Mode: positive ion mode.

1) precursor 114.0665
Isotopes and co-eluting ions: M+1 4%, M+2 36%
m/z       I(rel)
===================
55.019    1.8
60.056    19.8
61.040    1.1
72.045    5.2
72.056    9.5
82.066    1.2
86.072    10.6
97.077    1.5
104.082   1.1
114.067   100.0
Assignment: Ion formula C4H8N3O+; adduct and structure open. Confidence 1.00. RT = 648 s Energy setting: 30.
Ranked candidates for C4H9N3O2 [M+H-H2O]+: 0.30 3-Guanidinopropionic acid, NC(N)=NCCC(=O)O | 0.08 Creatine, CN(CC(=O)O)C(=N)N | 0.62 other

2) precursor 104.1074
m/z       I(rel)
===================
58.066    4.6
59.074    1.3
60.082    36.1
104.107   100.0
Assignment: [M]+ of C5H14NO: Choline, C[N+](C)(C)CCO. Class: Organonitrogen compounds. Confidence 0.93. RT = 648 s Energy setting: 30.
Ranked candidates for C5H14NO [M]+: 0.93 Choline, C[N+](C)(C)CCO | 0.07 other

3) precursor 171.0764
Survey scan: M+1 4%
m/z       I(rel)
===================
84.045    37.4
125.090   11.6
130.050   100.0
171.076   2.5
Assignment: Ion formula C7H11N2O3+; adduct and structure open. Confidence 0.99. RT = 649 s Energy setting: 30.

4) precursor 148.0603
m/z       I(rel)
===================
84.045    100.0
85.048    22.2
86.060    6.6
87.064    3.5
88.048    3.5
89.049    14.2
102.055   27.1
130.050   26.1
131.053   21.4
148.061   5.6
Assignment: [M+H]+ of C5H9NO4: glutamic acid, NC(CCC(=O)O)C(=O)O. Class: Carboxylic acids and derivatives. Confidence 0.91. RT = 649 s Energy setting: 30.
Ranked candidates for C5H9NO4 [M+H]+: 0.91 glutamic acid, NC(CCC(=O)O)C(=O)O | 0.09 other

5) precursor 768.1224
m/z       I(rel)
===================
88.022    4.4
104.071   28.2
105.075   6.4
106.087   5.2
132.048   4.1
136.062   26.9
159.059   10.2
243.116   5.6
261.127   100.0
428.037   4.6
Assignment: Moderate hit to Coenzyme a, C(=O)(NCCC(=O)NCCS)C(O)C(C)(C)COP(=O)(O)OP(=O)(O)OCC1OC(n2cnc3c(N)ncnc32)C(O)C1OP(=O)(O)O; C21H36N7O16P3S as [M+H]+. The formula is firmer than the structure. Compound class: Nucleosides, nucleotides, and analogues / Purine nucleotides. RT = 650 s Energy setting: 30.

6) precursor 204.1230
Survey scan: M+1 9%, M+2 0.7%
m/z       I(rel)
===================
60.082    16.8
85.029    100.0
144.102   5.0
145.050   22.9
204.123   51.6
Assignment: Ion formula C9H18NO4+; adduct and structure open. Class: Carboxylic acids and derivatives. Confidence 1.00. RT = 651 s Energy setting: 30.

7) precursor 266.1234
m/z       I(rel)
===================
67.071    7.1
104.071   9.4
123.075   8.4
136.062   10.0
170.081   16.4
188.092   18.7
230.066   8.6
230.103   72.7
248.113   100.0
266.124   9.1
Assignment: C10H20NO7+; most likely C10H19NO7 as [M+H]+. No structure assigned. Confidence 0.98. RT = 651 s Energy setting: 30.
Ranked candidates for C10H19NO7 [M+H]+: 0.13 CCC(NC(C=O)C(O)C(O)C(O)CO)C(=O)O | 0.07 O=CC(NCCCC(=O)O)C(O)C(O)C(O)CO (in silico) | 0.05 CC(CC(=O)O)NC(C=O)C(O)C(O)C(O)CO (in silico) | 0.75 other

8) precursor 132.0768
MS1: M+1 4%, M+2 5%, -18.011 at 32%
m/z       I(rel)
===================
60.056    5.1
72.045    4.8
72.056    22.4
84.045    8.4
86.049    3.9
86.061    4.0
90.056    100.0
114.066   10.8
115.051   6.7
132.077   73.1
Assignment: [M+H]+ of C4H9N3O2. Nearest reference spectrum Creatine, N=C(N)N(C)CC(=O)O; the fit is partial, so an isomer is as likely. The spectrum does not separate it from 3-Guanidinopropionic acid (N=C(N)NCCC(=O)O). Class: Organic acids and derivatives > Carboxylic acids and derivatives. RT = 651 s Energy setting: 30.

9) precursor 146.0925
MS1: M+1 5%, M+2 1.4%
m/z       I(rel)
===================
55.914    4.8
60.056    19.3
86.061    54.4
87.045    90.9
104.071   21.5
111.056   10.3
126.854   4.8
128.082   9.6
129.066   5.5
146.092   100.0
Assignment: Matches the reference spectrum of 4-guanidinobutanoic acid. Formula C5H11N3O2, ion [M+H]+, structure C(CNC(=N)N)CC(=O)O. Class: Organic acids and derivatives > Carboxylic acids and derivatives. RT = 652 s Energy setting: 30.

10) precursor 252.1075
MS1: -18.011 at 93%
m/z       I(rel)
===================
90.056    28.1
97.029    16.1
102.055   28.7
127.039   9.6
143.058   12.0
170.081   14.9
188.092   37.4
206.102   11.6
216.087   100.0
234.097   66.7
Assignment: C9H18NO7+; most likely C9H17NO7 as [M+H]+. No structure assigned. Confidence 0.98. RT = 653 s Energy setting: 30.
Ranked candidates for C9H17NO7 [M+H]+: 0.31 CC(NC(C=O)C(O)C(O)C(O)CO)C(=O)O | 0.11 N-(1-deoxy-fructopyranos-1-yl)-alanine betaine, CC(NCC1(O)OCC(O)C(O)C1O)C(=O)O | 0.11 N-(1-Deoxy-1-fructosyl)alanine, CC(NCC1(O)OC(CO)C(O)C1O)C(=O)O | 0.47 other

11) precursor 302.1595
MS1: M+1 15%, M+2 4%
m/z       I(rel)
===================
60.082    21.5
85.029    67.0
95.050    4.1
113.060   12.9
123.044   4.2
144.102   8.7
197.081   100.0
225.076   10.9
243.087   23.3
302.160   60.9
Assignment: Lipid: CAR 7:2;O2 (C14H23NO6, [M+H]+). RT = 653 s Energy setting: 30.

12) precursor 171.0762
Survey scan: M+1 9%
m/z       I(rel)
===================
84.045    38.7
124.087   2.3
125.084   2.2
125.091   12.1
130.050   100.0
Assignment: Ion formula C7H11N2O3+; adduct and structure open. Confidence 0.99. RT = 653 s Energy setting: 30.

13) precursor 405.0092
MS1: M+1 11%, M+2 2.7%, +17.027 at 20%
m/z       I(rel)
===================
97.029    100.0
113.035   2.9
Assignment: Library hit: Uridine 5'-diphosphate; C9H14N2O12P2; [M+H]+; O=c1ccn(C2OC(COP(=O)(O)OP(=O)(O)O)C(O)C2O)c(=O)[nH]1. Compound class: Pyrimidine nucleotides. RT = 654 s Energy setting: 30.

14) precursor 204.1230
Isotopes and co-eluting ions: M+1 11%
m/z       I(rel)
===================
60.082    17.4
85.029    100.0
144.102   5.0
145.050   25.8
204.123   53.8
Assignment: Ion formula C9H18NO4+; adduct and structure open. Class: Carboxylic acids and derivatives. Confidence 1.00. RT = 654 s Energy setting: 30.

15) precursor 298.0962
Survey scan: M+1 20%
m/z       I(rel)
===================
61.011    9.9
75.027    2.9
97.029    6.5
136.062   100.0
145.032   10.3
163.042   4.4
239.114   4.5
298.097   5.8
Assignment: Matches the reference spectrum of 5'-methylthioadenosine. Formula C11H15N5O3S, ion [M+H]+, structure n1cn(C2OC(CSC)C(O)C2O)c2ncnc(N)c12. RT = 655 s Energy setting: 30.

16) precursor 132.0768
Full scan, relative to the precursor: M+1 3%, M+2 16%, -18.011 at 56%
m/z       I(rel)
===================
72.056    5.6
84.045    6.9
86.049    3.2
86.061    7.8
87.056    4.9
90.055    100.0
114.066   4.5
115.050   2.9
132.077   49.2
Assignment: [M+H]+ of Creatine (C4H9N3O2); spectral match. CN(CC(=O)O)C(=N)N. (Organic acids and derivatives > Carboxylic acids and derivatives). RT = 656 s Energy setting: 30.

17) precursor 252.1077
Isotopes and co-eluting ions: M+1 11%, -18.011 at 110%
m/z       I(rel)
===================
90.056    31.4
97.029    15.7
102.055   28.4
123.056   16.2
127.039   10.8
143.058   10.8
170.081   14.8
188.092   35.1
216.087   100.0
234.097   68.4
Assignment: C9H18NO7+; most likely C9H17NO7 as [M+H]+. No structure assigned. Class: Carboxylic acids and derivatives. Confidence 0.98. RT = 657 s Energy setting: 30.
Ranked candidates for C9H17NO7 [M+H]+: 0.17 N-(1-Deoxy-1-fructosyl)alanine, CC(NCC1(O)OC(CO)C(O)C1O)C(=O)O | 0.11 N-(1-deoxy-fructopyranos-1-yl)-alanine betaine, CC(NCC1(O)OCC(O)C(O)C1O)C(=O)O | 0.06 CC(NCC(=O)C(O)C(O)C(O)CO)C(=O)O | 0.04 CC(NC(C=O)C(O)C(O)C(O)CO)C(=O)O | 0.04 CC(NC1(CO)OCC(O)C(O)C1O)C(=O)O | 0.58 other

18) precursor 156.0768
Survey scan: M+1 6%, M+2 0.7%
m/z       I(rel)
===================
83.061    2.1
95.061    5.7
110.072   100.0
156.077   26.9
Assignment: [M+H]+ of C6H9N3O2: histidine, NC(Cc1c[nH]cn1)C(=O)O. Class: Carboxylic acids and derivatives. Confidence 0.91. RT = 657 s Energy setting: 30.
Ranked candidates for C6H9N3O2 [M+H]+: 0.91 histidine, NC(Cc1c[nH]cn1)C(=O)O | 0.09 other

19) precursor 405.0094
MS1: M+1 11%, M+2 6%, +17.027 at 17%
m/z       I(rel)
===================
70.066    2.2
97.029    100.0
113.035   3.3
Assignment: C9H14N2O12P2, seen as [M+H]+. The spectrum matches Uridine 5'-diphosphate, O=c1ccn(C2OC(COP(=O)(O)OP(=O)(O)O)C(O)C2O)c(=O)[nH]1 (MSI level 2). (Nucleosides, nucleotides, and analogues / Pyrimidine nucleotides). RT = 657 s Energy setting: 30.

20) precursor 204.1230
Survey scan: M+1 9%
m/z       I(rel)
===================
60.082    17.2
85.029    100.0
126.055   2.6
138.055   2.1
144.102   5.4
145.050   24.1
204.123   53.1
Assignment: Ion formula C9H18NO4+; adduct and structure open. Class: Carboxylic acids and derivatives. Confidence 1.00. RT = 658 s Energy setting: 30.

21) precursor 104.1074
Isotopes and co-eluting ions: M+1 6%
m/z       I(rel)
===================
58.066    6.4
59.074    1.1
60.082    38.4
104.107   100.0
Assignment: [M]+ of C5H14NO: Choline, C[N+](C)(C)CCO. Class: Organonitrogen compounds. Confidence 0.93. RT = 658 s Energy setting: 30.
Ranked candidates for C5H14NO [M]+: 0.93 Choline, C[N+](C)(C)CCO | 0.07 other

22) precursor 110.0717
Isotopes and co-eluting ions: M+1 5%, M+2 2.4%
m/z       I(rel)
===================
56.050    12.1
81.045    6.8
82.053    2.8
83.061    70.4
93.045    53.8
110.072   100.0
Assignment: Ion formula C5H8N3+; adduct and structure open. Possibly formed in the source. Confidence 1.00. RT = 658 s Energy setting: 30.

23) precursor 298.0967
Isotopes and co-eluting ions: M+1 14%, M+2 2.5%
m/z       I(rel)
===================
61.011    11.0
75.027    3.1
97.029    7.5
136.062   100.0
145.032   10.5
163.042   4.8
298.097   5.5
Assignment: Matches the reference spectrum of 5'-methylthioadenosine. Formula C11H15N5O3S, ion [M+H]+, structure CSCC1OC(n2cnc3c(N)ncnc32)C(O)C1O. RT = 659 s Energy setting: 30.

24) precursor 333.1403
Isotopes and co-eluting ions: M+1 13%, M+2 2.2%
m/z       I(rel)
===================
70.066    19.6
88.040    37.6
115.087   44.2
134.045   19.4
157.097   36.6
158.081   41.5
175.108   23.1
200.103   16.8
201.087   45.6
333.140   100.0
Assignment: C12H21N4O7+; most likely C12H20N4O7 as [M+H]+. No structure assigned. Class: Carboxylic acids and derivatives. Confidence 0.97. RT = 659 s Energy setting: 30.
Ranked candidates for C12H20N4O7 [M+H]+: 0.22 CC(=O)NC(CCCNC(=N)NC(CC(=O)O)C(=O)O)C(=O)O (in silico) | 0.78 other

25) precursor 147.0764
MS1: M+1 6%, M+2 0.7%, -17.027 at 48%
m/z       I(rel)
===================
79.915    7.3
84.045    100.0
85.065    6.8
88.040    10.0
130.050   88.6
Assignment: Ion formula C5H11N2O3+; adduct and structure open. Confidence 1.00. RT = 659 s Energy setting: 30.
Ranked candidates for C5H10N2O3 [M+H]+: 0.11 Glutamine, NC(=O)CCC(N)C(=O)O | 0.89 other

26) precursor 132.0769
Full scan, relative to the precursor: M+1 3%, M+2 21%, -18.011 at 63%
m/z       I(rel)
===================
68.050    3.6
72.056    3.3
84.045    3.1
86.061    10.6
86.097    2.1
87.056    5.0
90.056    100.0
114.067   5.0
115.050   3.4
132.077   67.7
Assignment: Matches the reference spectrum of Creatine. Formula C4H9N3O2, ion [M+H]+, structure CN(CC(=O)O)C(=N)N. Class: Organic acids and derivatives / Carboxylic acids and derivatives. RT = 660 s Energy setting: 30.

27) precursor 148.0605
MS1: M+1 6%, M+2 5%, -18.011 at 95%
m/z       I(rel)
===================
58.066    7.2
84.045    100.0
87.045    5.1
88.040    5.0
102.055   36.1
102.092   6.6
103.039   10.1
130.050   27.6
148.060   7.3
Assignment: [M+H]+ of C5H9NO4: glutamic acid, NC(CCC(=O)O)C(=O)O. Confidence 0.91. RT = 661 s Energy setting: 30.
Ranked candidates for C5H9NO4 [M+H]+: 0.91 glutamic acid, NC(CCC(=O)O)C(=O)O | 0.09 other

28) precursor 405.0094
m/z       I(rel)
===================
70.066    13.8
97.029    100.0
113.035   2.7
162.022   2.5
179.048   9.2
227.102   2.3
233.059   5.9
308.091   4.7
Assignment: Uridine 5'-diphosphate, O=c1ccn(C2OC(COP(=O)(O)OP(=O)(O)O)C(O)C2O)c(=O)[nH]1 or a close isomer (C9H14N2O12P2, [M+H]+). Class: Pyrimidine nucleotides. Confidence 0.93. RT = 661 s Energy setting: 30.

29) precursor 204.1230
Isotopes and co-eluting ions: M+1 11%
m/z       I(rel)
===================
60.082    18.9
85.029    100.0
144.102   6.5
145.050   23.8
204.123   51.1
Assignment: Ion formula C9H18NO4+; adduct and structure open. Class: Carboxylic acids and derivatives. Confidence 1.00. RT = 661 s Energy setting: 30.

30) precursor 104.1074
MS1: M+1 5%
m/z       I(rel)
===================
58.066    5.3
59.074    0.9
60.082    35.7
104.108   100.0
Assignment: [M]+ of C5H14NO: Choline, C[N+](C)(C)CCO. Confidence 0.93. RT = 662 s Energy setting: 30.
Ranked candidates for C5H14NO [M]+: 0.93 Choline, C[N+](C)(C)CCO | 0.07 other

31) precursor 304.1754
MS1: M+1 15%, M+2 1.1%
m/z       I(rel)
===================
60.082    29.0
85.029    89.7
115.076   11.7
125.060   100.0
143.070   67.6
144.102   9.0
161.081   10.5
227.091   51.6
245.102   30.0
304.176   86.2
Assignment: Fragments are those of a acylcarnitine. Mass fits CAR 7:1;O2, C14H25NO6, as [M+H]+. RT = 662 s Energy setting: 30.

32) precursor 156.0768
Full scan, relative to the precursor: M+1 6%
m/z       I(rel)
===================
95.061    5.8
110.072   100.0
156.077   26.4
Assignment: [M+H]+ of C6H9N3O2: histidine, NC(Cc1c[nH]cn1)C(=O)O. Class: Carboxylic acids and derivatives. Confidence 0.91. RT = 664 s Energy setting: 30.
Ranked candidates for C6H9N3O2 [M+H]+: 0.91 histidine, NC(Cc1c[nH]cn1)C(=O)O | 0.09 other

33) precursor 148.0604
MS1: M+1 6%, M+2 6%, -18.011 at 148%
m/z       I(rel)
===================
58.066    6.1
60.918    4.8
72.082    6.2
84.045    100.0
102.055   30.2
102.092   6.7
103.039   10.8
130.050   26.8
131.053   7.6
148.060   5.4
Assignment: Neutral formula C5H9NO4 ([M+H]+); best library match glutamic acid, SMILES NC(CCC(=O)O)C(=O)O. Compound class: Organic acids and derivatives / Carboxylic acids and derivatives. RT = 664 s Energy setting: 30.

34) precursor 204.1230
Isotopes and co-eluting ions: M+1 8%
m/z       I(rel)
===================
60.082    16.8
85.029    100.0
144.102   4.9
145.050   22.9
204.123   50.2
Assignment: Ion formula C9H18NO4+; adduct and structure open. Class: Carboxylic acids and derivatives. Confidence 1.00. RT = 665 s Energy setting: 30.

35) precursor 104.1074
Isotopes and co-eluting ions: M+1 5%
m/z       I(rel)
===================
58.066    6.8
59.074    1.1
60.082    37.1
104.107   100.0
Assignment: [M]+ of C5H14NO: Choline, C[N+](C)(C)CCO. Class: Organonitrogen compounds. Confidence 0.93. RT = 665 s Energy setting: 30.
Ranked candidates for C5H14NO [M]+: 0.93 Choline, C[N+](C)(C)CCO | 0.07 other

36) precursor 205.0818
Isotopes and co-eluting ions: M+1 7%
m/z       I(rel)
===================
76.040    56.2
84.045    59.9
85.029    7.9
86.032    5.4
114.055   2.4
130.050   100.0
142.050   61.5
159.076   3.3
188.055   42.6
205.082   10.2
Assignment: [M+H]+, C7H12N2O5, NC(CCC(=O)NCC(=O)O)C(=O)O, Glutamylglycine [level 2]. RT = 665 s Energy setting: 30.

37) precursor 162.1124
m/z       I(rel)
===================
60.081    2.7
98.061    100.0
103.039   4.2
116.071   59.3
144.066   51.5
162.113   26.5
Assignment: Ion formula C7H16NO3+; adduct and structure open. Confidence 1.00. RT = 666 s Energy setting: 30.

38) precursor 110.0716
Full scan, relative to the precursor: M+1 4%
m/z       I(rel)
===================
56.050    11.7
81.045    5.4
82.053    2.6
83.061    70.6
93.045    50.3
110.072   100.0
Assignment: Ion formula C5H8N3+; adduct and structure open. Possibly formed in the source. Confidence 1.00. RT = 667 s Energy setting: 30.

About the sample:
Organism: Mus musculus
Mass spectrometer: Thermo Q Exactive HF-X Orbitrap
Sample: genotype: wild type; method: HILIC positive mode; extract: acetonitrile/methanol/water 4/4/2; material: Liver; treatment: fed (control)
Title: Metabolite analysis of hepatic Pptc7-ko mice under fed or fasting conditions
